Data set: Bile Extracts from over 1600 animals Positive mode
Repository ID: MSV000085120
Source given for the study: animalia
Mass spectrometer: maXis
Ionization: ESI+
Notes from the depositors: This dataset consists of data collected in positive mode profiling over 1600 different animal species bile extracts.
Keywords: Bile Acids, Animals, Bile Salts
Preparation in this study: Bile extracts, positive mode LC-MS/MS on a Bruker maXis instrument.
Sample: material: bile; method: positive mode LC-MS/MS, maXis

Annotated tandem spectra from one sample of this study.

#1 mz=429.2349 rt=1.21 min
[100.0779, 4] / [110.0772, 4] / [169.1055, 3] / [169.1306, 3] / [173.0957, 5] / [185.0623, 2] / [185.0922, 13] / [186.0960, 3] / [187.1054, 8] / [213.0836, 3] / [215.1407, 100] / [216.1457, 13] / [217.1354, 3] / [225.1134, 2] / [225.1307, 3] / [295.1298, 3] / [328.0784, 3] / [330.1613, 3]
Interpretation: Ion C19H33N4O7+, likely [M+H]+ of C19H32N4O7; structure open. Class: Polypeptides.
Structure candidates for C19H32N4O7 [M+H]+, most likely first: CC(C)C(N)C(=O)NC(CC(=O)O)C(=O)N1CCCC1C(=O)NC(C(=O)O)C(C)C (in silico) 14%; CC(C)C(NC(=O)C1CCCN1C(=O)C(NC(=O)C(N)CC(=O)O)C(C)C)C(=O)O (in silico) 3%; something else 83%

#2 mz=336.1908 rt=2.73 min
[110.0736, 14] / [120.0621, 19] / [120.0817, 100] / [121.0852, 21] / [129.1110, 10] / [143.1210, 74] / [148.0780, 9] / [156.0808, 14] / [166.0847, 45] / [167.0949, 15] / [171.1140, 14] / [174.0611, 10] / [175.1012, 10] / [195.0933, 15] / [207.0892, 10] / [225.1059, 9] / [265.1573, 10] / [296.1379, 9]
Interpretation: Ion C17H26N3O4+, likely [M+H]+ of C17H25N3O4; structure open.
Structure candidates for C17H25N3O4 [M+H]+, most likely first: Gly-Leu-Phe, CC(C)CC(NC(=O)CN)C(=O)NC(Cc1ccccc1)C(=O)O 34%; Val-Ala-Phe, CC(NC(=O)C(N)C(C)C)C(=O)NC(Cc1ccccc1)C(=O)O 10%; Leu-Gly-Phe, CC(C)CC(N)C(=O)NCC(=O)NC(Cc1ccccc1)C(=O)O 7%; Gly-Ile-Phe, CCC(C)C(NC(=O)CN)C(=O)NC(Cc1ccccc1)C(=O)O 5%; Ala-Val-Phe, CC(N)C(=O)NC(C(=O)NC(Cc1ccccc1)C(=O)O)C(C)C 4%; something else 40%

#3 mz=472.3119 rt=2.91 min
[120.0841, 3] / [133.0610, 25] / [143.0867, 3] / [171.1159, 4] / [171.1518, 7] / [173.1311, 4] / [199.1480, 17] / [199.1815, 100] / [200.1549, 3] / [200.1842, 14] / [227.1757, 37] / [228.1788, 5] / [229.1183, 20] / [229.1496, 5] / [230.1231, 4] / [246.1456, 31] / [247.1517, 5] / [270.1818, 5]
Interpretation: Ion C22H42N5O6+, likely [M+H]+ of C22H41N5O6; structure open.

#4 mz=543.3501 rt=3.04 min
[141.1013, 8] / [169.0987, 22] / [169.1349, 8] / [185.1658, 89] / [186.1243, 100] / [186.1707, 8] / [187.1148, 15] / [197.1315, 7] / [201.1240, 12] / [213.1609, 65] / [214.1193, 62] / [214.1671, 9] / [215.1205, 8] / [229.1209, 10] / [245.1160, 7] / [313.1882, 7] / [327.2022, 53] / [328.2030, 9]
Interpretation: Assigned ions: 214.1193 C9H16N3O3+, 213.1609 C11H21N2O2+, 201.1240 C9H17N2O3+, 186.1243 C8H16N3O2+, 185.1658 C10H21N2O+, 169.0987 C8H13N2O2+. Ion C25H47N6O7+, likely [M+H]+ of C25H46N6O7; structure open.

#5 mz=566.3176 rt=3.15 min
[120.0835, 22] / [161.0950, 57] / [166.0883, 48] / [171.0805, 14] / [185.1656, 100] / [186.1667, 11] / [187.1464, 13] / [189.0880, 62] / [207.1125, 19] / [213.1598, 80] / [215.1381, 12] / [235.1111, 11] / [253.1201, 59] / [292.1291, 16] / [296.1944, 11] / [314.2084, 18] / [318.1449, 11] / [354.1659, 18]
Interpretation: Fragment formulas: 213.1598 C11H21N2O2+, 185.1656 C10H21N2O+. Ion C27H44N5O8+, likely [M+H]+ of C27H43N5O8; structure open. Class: Carboxylic acids and derivatives.

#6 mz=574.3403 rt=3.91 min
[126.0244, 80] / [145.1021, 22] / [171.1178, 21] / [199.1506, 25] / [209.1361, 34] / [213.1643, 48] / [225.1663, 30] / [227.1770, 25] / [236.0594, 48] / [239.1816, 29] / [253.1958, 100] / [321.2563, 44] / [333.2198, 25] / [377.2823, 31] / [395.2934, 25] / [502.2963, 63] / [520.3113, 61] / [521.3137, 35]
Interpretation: Assigned ions: 520.3113 C29H46NO5S+, 253.1958 C19H25+. CC(CCC(O)C(C)C(=O)NCCS(=O)(=O)O)C1CCC2C3C(O)CC4CC(O)CCC4(C)C3CC(O)C12C or a close isomer (C29H51NO8S, [M+H]+). Class: Steroids and steroid derivatives.
Structure candidates for C29H51NO8S [M+H]+, most likely first: CC(CCC(O)C(C)C(=O)NCCS(=O)(=O)O)C1CCC2C3C(O)CC4CC(O)CCC4(C)C3CC(O)C12C 29%; something else 71%

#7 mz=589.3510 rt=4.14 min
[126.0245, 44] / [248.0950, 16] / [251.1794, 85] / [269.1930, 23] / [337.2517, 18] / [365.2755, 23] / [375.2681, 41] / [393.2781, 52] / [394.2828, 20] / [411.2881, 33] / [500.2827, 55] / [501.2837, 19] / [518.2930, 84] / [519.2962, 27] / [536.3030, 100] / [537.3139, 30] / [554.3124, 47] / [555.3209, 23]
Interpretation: Composition C29H53N2O8S+; not identified further. Another ion of the same compound would help confirm this.

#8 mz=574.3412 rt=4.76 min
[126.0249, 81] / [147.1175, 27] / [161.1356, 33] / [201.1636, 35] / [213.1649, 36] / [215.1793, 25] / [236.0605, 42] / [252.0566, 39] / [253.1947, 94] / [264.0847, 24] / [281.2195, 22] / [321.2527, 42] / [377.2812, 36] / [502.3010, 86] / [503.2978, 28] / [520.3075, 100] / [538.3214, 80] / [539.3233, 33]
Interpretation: Fragments: 502.3010 C29H44NO4S+, 253.1947 C19H25+. Composition C29H52NO8S+; not identified further. Class: Steroids and steroid derivatives.

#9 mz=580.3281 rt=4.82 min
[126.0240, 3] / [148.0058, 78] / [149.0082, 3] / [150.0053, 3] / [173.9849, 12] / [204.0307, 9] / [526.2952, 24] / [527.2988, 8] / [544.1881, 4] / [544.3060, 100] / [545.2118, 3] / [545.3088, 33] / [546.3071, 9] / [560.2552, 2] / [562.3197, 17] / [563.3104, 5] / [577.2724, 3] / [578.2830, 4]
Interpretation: Assigned ions: 562.3197 C29H49NNaO6S+, 148.0058 C2H7NNaO3S+. Ion C29H51NNaO7S+, likely [M+Na]+ of C29H51NO7S; structure open. Class: Steroids and steroid derivatives.

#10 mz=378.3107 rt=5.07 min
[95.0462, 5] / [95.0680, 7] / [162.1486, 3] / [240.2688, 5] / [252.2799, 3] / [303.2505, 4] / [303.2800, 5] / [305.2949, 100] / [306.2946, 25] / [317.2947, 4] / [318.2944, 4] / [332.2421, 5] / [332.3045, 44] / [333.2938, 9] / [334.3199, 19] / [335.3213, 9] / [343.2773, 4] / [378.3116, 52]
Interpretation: Fragment formulas: 333.2938 C21H37N2O+, 305.2949 C20H37N2+. Ion C22H40N3O2+, likely [M+H]+ of C22H39N3O2; structure open. Class: Carboxylic acids and derivatives.
Structure candidates for C22H39N3O2 [M+H]+, most likely first: CCCCCCCCCCCCCCCC1NC(C(=O)O)Cc2[nH]cnc21 (in silico) 19%; something else 81%

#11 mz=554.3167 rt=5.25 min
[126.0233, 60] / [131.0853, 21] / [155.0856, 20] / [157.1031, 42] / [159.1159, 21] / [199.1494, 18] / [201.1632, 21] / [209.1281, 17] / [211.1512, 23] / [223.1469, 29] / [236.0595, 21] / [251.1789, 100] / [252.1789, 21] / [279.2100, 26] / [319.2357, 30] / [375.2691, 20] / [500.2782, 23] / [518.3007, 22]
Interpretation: Main product ions: 251.1789 C19H23+, 211.1512 C13H23S+, 157.1031 C12H13+, 126.0233 C2H8NO3S+. Composition C29H48NO7S+; not identified further. Class: Steroids and steroid derivatives.

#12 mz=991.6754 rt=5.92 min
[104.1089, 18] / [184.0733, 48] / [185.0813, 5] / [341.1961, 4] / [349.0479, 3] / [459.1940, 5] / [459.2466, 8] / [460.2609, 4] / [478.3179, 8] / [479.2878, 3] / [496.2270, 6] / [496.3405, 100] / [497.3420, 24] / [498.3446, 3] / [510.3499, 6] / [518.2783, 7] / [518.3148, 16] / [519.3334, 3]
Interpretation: Composition C48H101N2O14P2+; not identified further. Class: Glycerophospholipids.

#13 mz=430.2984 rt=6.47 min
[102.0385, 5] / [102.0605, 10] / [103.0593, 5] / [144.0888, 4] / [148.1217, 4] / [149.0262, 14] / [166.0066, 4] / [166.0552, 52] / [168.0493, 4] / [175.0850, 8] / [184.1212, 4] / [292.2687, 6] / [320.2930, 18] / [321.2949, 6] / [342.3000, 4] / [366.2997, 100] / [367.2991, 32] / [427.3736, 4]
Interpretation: Assigned ions: 366.2997 C22H40NO3+, 168.0493 C8H10NOS+, 166.0552 C5H12NO3S+, 102.0385 C4H8NS+. Ion C23H44NO4S+, likely [M+H]+ of C23H43NO4S; structure open. Class: Carboxylic acids and derivatives.

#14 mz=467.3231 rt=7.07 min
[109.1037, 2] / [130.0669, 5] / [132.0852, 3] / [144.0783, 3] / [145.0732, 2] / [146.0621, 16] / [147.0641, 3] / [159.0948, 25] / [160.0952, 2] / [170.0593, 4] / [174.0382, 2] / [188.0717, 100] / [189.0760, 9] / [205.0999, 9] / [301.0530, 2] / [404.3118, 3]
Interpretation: Diagnostic: 130.0669 indolylmethyl (quinolinium). Lipid FA 18:2 amide of tryptophan (C29H42N2O3, [M+H]+), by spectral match. (N-acyl amide)

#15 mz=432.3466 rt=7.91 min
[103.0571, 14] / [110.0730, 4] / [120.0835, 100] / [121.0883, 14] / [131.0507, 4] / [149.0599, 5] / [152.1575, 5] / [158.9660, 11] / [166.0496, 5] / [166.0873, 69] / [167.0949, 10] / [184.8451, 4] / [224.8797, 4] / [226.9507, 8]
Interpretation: Peaks explained: 166.0873 C9H12NO2+, 149.0599 C9H9O2+, 131.0507 C9H7O+. [M+H]+ of C27H45NO3; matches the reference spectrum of CCCCCCCCCCCCCCCCCC(=O)NC(Cc1ccccc1)C(=O)O. Chain isomers are possible.

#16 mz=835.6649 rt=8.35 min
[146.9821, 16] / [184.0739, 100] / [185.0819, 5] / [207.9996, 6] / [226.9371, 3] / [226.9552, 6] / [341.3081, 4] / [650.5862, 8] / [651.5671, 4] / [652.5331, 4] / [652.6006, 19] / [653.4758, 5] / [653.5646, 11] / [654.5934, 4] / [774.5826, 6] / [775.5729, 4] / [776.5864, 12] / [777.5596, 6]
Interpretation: Fragment formulas: 207.9996 C3H8NNaO6P+, 146.9821 C2H5NaO4P+. Composition C47H93N2NaO6P+; not identified further. Class: Sphingolipids.

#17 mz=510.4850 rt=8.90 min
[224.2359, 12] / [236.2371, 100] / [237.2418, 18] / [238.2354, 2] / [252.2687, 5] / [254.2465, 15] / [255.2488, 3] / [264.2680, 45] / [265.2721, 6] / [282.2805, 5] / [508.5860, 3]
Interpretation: [M+H]+ of Cer 32:1;O2, C32H63NO3 (rule-based lipid annotation). Only the total of carbons and double bonds is known.

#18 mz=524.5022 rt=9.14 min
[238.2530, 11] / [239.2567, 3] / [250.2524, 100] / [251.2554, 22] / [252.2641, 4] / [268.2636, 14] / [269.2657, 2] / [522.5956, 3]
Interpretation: Fragments: 268.2636 C17H34NO+, 250.2524 C17H32N+, 238.2530 C16H32N+. Ion C33H66NO3+, likely [M+H]+ of C33H65NO3; structure open. Class: Sphingolipids.

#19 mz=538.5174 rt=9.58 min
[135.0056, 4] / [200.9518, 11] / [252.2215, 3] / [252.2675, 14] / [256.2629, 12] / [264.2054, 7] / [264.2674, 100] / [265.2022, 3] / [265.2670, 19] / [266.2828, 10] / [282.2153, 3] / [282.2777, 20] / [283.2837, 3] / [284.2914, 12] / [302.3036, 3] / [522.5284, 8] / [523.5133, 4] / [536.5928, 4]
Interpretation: Level 3: Cer 18:1;O2/16:0 | C34H67NO3 | [M+H]+. Double-bond positions are not determined.
